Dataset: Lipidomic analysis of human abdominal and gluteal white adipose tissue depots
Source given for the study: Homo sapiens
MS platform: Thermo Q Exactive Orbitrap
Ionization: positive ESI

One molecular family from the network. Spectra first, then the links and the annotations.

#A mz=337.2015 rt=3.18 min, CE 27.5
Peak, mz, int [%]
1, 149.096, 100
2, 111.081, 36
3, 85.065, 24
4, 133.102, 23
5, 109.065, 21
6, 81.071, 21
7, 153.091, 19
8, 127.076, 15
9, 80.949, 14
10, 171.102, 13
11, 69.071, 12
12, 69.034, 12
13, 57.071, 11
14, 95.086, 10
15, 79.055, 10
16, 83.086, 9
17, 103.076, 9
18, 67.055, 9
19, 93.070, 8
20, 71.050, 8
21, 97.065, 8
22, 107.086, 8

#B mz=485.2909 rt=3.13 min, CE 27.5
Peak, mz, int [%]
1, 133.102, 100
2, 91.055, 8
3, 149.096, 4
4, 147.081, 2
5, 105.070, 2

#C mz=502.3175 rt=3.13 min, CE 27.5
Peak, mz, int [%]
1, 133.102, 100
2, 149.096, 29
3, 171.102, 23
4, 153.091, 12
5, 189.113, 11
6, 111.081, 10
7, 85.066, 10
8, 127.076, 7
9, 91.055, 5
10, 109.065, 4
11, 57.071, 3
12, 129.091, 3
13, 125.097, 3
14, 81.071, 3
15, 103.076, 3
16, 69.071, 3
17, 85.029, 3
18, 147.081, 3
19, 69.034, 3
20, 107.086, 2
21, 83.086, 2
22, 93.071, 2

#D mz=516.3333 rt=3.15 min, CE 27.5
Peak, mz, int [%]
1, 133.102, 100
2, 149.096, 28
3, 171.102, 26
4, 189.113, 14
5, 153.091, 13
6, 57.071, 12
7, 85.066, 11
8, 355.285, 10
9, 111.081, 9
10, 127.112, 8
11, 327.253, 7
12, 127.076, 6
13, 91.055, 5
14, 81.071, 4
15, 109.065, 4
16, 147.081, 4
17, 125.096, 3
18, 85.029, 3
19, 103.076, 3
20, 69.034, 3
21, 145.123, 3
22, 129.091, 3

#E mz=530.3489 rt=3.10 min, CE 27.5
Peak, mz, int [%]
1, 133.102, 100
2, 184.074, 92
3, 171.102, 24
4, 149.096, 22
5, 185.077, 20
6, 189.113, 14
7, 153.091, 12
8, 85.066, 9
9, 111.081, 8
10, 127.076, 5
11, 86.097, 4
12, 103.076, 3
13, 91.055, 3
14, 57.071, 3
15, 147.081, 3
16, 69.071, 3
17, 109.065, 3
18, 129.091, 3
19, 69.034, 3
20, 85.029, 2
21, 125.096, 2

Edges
D - C: 14.016 (+CH2)
E - C: 28.031 (+C2H4)
C - B: 17.027 (+H3N)
C - A: 165.116 (+C10H15NO)

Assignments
C: Fragments: 149.096 C10H13O+, 133.102 C10H13+. [M+NH4]+ of C29H40O6; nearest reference CCCc1ccc(C2OC(C(O)CO)C3OC(c4ccc(CCC)cc4)OC(CCC)C3O2)cc1, or a close isomer. Belongs to Benzenoids > Benzene and substituted derivatives.
D: Ion formula probably C30H46NO6+.
E: analog of C with +C2H4: C31H44O6 as [M+NH4]+ (level 3).
B: Marker ions: 91.055 benzyl/tropylium. Level 3: C29H40O6 | [M+H]+ | CCCc1ccc(C2OC(C(O)CO)C3OC(c4ccc(CCC)cc4)OC(CCC)C3O2)cc1 or isomer. Class: Benzenoids / Benzene and substituted derivatives.
A: C19H29O5+; most likely C19H28O5 as [M+H]+. No structure assigned.
